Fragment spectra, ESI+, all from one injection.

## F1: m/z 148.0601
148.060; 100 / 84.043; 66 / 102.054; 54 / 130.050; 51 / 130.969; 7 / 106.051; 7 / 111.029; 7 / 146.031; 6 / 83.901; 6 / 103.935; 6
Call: C5H9NO4, seen as [M+H]+; assigned to glutamic acid, NC(CCC(=O)O)C(=O)O. Class: Carboxylic acids and derivatives. Eluted at 0.3 min.
Candidates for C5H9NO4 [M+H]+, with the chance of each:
glutamic acid, NC(CCC(=O)O)C(=O)O: 0.91
other: 0.09
Peak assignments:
148.060 precursor
130.050 C5H8NO3+ (H2O lost)
106.051 C3H8NO3+ (C2H2O lost)
102.054 C4H8NO2+ (CH2O2 lost)
84.043 C4H6NO+ (CH2O2 + H2O lost)

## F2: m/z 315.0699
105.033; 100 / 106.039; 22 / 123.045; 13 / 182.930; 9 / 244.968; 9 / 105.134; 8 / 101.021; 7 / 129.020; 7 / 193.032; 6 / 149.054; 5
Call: Ion formula C13H15O9+; adduct and structure open. This ion alone may not settle the call. Eluted at 1.2 min.
Peak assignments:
193.032 C6H9O7+
105.033 C7H5O+
101.021 C4H5O3+

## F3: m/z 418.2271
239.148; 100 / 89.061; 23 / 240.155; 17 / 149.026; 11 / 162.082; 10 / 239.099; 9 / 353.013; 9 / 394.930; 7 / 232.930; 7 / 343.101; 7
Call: Likely formula C16H32O11 ([M+NH4]+, ion C16H36NO11+). Class: Organooxygen compounds. Eluted at 1.3 min.
Candidates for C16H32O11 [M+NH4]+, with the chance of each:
OCCOCCOCCOCCOCCOC1OC(CO)C(O)C(O)C1O (in silico): 0.20
other: 0.80
Peak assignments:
239.148 C10H23O6+
89.061 C4H9O2+

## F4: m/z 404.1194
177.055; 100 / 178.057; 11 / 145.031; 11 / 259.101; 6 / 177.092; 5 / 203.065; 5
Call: Ion formula C16H22NO11+; adduct and structure open. This ion alone may not settle the call. Eluted at 1.7 min.
Peak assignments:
177.055 C10H9O3+

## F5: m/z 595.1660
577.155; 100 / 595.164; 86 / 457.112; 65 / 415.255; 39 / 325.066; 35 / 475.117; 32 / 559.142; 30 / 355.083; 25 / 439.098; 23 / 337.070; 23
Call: Ion formula C27H31O15+; adduct and structure open. Eluted at 1.8 min.
Peak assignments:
595.164 precursor
577.155 C27H29O14+ (H2O lost)
559.142 C27H27O13+ (2 H2O lost)
457.112 C23H21O10+
337.070 C19H13O6+

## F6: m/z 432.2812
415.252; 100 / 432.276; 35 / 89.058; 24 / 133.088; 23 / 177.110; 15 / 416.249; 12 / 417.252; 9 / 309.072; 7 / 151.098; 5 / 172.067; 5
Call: Ion formula C18H42NO10+; adduct and structure open. Class: Organooxygen compounds. Eluted at 2.0 min.
Peak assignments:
432.276 precursor
416.249 C17H38NO10+ (CH4 lost)
415.252 C18H39O10+ (NH3 lost)
89.058 C4H9O2+

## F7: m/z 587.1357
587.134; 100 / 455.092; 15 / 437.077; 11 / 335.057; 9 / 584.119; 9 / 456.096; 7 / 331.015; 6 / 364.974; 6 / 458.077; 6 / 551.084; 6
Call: Ion formula C26H28NaO14+; adduct and structure open. Eluted at 2.3 min.
Peak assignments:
587.134 precursor
455.092 C21H20NaO10+
331.015 C8H11O14+

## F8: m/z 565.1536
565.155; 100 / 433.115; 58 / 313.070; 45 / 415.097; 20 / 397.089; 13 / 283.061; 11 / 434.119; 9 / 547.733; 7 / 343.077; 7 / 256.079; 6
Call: Likely formula C26H28O14 ([M+H]+, ion C26H29O14+). Eluted at 2.3 min.
Peak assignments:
565.155 precursor
433.115 C21H21O10+
415.097 C21H19O9+
397.089 C21H17O8+
343.077 C18H15O7+
313.070 C17H13O6+
283.061 C16H11O5+

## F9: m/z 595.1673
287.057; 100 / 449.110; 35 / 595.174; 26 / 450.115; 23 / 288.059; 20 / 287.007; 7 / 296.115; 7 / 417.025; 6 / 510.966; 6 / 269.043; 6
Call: Ion formula C27H31O15+; adduct and structure open. Class: Flavonoids. Eluted at 2.4 min.
Peak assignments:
449.110 C21H21O11+
417.025 C15H13O14+
287.057 C15H11O6+
269.043 C15H9O5+

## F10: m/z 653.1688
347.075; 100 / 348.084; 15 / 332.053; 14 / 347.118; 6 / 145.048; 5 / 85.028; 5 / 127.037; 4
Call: Ion formula C29H33O17+; adduct and structure open. Eluted at 3.0 min.
Peak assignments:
347.118 C11H23O12+
347.075 C17H15O8+
145.048 C6H9O4+
127.037 C6H7O3+
85.028 C4H5O2+

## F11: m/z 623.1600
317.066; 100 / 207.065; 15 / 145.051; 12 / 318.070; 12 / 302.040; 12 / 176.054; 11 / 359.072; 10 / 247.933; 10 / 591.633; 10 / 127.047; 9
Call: Ion formula C28H31O16+; adduct and structure open. Eluted at 3.0 min.
Peak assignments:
359.072 C18H15O8+
317.066 C16H13O7+
207.065 C11H11O4+

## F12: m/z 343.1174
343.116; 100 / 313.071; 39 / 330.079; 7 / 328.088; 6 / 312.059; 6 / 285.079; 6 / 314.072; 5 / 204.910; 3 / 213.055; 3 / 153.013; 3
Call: Likely formula C19H18O6 ([M+H]+, ion C19H19O6+). Eluted at 4.9 min.
Candidates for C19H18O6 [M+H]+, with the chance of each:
6-Demethoxytangeretin, COc1ccc(-c2cc(=O)c3c(OC)cc(OC)c(OC)c3o2)cc1: 0.33
Scutellarein tetramethyl ether, COc1ccc(-c2cc(=O)c3c(OC)c(OC)c(OC)cc3o2)cc1: 0.04
other: 0.63
Peak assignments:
343.116 precursor
313.071 C17H13O6+ (C2H6 lost)
213.055 C13H9O3+

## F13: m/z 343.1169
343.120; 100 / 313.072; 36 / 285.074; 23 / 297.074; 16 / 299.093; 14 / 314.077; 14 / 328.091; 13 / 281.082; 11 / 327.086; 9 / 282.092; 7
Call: Formula C19H18O6, ion [M+H]+. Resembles Scutellarein tetramethyl ether (COc1ccc(-c2cc(=O)c3c(OC)c(OC)c(OC)cc3o2)cc1) but not peak for peak; possibly an isomer. Ambiguous: 7,3',4',5'-tetramethoxyflavone (COc1ccc2c(=O)cc(-c3cc(OC)c(OC)c(OC)c3)oc2c1) fits too. Belongs to Phenylpropanoids and polyketides > Flavonoids. Eluted at 5.3 min.
Peak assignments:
343.120 precursor
327.086 C18H15O6+ (CH4 lost)
313.072 C17H13O6+ (C2H6 lost)
299.093 C17H15O5+ (C2H4O lost)
297.074 C17H13O5+ (C2H6O lost)
285.074 C16H13O5+ (C3H6O lost)
281.082 C17H13O4+ (C2H6O2 lost)

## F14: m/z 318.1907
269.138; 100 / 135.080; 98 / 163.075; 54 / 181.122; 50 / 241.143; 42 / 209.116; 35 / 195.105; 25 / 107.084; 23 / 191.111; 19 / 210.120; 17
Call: Likely formula C15H24O6 ([M+NH4]+, ion C15H28NO6+). Eluted at 5.7 min.
Peak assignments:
269.138 C14H21O5+ (CH7NO lost)
241.143 C13H21O4+ (C2H7NO2 lost)
209.116 C12H17O3+
181.122 C11H17O2+
163.075 C10H11O2+
135.080 C9H11O+
107.084 C8H11+

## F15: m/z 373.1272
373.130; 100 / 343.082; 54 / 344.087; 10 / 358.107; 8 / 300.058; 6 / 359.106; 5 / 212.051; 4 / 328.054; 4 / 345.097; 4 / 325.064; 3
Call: Likely formula C20H20O7 ([M+H]+, ion C20H21O7+). Class: Flavonoids. Eluted at 5.7 min.
Candidates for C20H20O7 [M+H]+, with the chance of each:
Tangeritin, COc1ccc(-c2cc(=O)c3c(OC)c(OC)c(OC)c(OC)c3o2)cc1: 0.25
Auranetin, COc1ccc(-c2oc3c(OC)c(OC)c(OC)cc3c(=O)c2OC)cc1: 0.06
3,5,6,7,8-Pentamethoxyflavone, COc1c(OC)c(OC)c2c(=O)c(OC)c(-c3ccccc3)oc2c1OC: 0.03
other: 0.66
Peak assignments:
373.130 precursor
345.097 C18H17O7+ (C2H4 lost)
343.082 C18H15O7+ (C2H6 lost)

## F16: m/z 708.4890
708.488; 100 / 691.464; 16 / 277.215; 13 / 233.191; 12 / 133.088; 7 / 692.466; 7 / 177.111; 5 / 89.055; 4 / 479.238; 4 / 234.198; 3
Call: Ion formula C36H70NO12+; adduct and structure open. Eluted at 8.1 min.
Peak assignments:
708.488 precursor
691.464 C36H67O12+ (NH3 lost)
277.215 C18H29O2+

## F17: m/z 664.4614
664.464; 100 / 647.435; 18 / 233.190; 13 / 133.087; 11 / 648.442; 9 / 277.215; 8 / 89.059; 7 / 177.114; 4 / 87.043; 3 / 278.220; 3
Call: Ion formula C34H66NO11+; adduct and structure open. Class: Benzene and substituted derivatives. Eluted at 9.1 min.
Peak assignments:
664.464 precursor
647.435 C34H63O11+ (NH3 lost)
277.215 C18H29O2+
89.059 C4H9O2+
87.043 C4H7O2+

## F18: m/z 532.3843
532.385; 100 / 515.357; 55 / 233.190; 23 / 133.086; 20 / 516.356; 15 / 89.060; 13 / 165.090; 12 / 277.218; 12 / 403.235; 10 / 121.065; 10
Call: Ion formula C28H54NO8+; adduct and structure open. Class: Benzene and substituted derivatives. Eluted at 9.2 min.
Peak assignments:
532.385 precursor
516.356 C27H50NO8+ (CH4 lost)
515.357 C28H51O8+ (NH3 lost)
165.090 C10H13O2+
121.065 C8H9O+

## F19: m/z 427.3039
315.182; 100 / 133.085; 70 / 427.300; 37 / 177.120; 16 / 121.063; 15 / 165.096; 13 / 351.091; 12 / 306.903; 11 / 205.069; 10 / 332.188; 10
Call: Ion formula C24H43O6+; adduct and structure open. This ion alone may not settle the call. Eluted at 9.6 min.
Peak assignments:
427.300 precursor
315.182 C16H27O6+
205.069 C8H13O6+
121.063 C8H9O+

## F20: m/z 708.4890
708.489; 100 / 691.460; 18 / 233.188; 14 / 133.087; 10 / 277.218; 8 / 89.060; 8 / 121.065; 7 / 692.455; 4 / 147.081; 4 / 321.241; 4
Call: Ion formula C36H70NO12+; adduct and structure open. Eluted at 9.7 min.
Peak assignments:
708.489 precursor
692.455 C35H66NO12+ (CH4 lost)
691.460 C36H67O12+ (NH3 lost)
321.241 C20H33O3+
147.081 C10H11O+
121.065 C8H9O+
89.060 C4H9O2+

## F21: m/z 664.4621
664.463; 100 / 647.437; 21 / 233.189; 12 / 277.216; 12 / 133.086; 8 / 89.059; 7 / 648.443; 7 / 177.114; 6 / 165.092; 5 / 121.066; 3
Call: Ion formula C34H66NO11+; adduct and structure open. Class: Benzene and substituted derivatives. Eluted at 9.8 min.
Peak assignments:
664.463 precursor
647.437 C34H63O11+ (NH3 lost)
277.216 C18H29O2+
165.092 C10H13O2+
121.066 C8H9O+
89.059 C4H9O2+

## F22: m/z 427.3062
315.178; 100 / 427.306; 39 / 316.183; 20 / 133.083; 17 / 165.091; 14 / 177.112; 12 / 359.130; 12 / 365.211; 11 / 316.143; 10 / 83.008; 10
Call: Ion formula C24H43O6+; adduct and structure open. This ion alone may not settle the call. Eluted at 11.3 min.
Peak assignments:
427.306 precursor
315.178 C16H27O6+
165.091 C10H13O2+

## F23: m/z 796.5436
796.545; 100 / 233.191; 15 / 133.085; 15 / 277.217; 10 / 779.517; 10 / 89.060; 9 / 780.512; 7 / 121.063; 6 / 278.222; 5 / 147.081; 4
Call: Ion formula C40H78NO14+; adduct and structure open. Eluted at 12.1 min.
Peak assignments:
796.545 precursor
780.512 C39H74NO14+ (CH4 lost)
779.517 C40H75O14+ (NH3 lost)
277.217 C18H29O2+
147.081 C10H11O+
121.063 C8H9O+
89.060 C4H9O2+

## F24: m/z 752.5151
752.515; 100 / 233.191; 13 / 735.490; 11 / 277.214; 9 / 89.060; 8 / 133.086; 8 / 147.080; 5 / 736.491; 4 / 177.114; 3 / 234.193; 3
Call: Ion formula C38H74NO13+; adduct and structure open. Eluted at 12.6 min.
Peak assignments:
752.515 precursor
735.490 C38H71O13+ (NH3 lost)
277.214 C18H29O2+
147.080 C10H11O+
89.060 C4H9O2+

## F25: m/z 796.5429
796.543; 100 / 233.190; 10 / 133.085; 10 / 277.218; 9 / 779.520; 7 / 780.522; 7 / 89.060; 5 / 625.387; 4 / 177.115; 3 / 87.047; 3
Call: Ion formula C40H78NO14+; adduct and structure open. Eluted at 12.7 min.
Peak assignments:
796.543 precursor
779.520 C40H75O14+ (NH3 lost)
277.218 C18H29O2+
89.060 C4H9O2+

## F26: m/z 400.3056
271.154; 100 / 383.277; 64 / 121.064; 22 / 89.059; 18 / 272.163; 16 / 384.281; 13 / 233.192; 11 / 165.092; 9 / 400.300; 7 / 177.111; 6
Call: Ion formula C22H42NO5+; adduct and structure open. Class: Benzene and substituted derivatives. Eluted at 12.9 min.
Peak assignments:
400.300 precursor
383.277 C22H39O5+ (NH3 lost)
271.154 C14H23O5+
165.092 C10H13O2+
121.064 C8H9O+

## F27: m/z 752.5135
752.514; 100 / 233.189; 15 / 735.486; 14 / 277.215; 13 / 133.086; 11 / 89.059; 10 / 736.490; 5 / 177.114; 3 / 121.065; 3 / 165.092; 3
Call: Ion formula C38H74NO13+; adduct and structure open. Eluted at 14.3 min.
Peak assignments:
752.514 precursor
735.486 C38H71O13+ (NH3 lost)
277.215 C18H29O2+
121.065 C8H9O+
89.059 C4H9O2+

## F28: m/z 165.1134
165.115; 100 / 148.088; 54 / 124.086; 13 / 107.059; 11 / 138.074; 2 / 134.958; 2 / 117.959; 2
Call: Ion formula C8H13N4+; adduct and structure open. Eluted at 14.6 min.
Peak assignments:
165.115 precursor
148.088 C8H10N3+ (NH3 lost)
124.086 C6H10N3+ (C2H3N lost)
107.059 C6H7N2+ (C2H6N2 lost)

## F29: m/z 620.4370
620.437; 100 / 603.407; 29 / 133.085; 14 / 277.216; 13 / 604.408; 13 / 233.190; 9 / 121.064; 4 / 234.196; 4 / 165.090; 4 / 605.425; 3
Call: Ion formula C32H62NO10+; adduct and structure open. Class: Benzene and substituted derivatives. Eluted at 14.7 min.
Peak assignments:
620.437 precursor
604.408 C31H58NO10+ (CH4 lost)
603.407 C32H59O10+ (NH3 lost)
277.216 C18H29O2+
165.090 C10H13O2+
121.064 C8H9O+

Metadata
Organism or sample type: Citrus sinensis
Acquired on: maXis 4G
Sample: extract: ethanol (100%); material: leaf
Dataset: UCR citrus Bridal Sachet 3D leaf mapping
Keywords: citrus, orange, HLB, greening, leaf
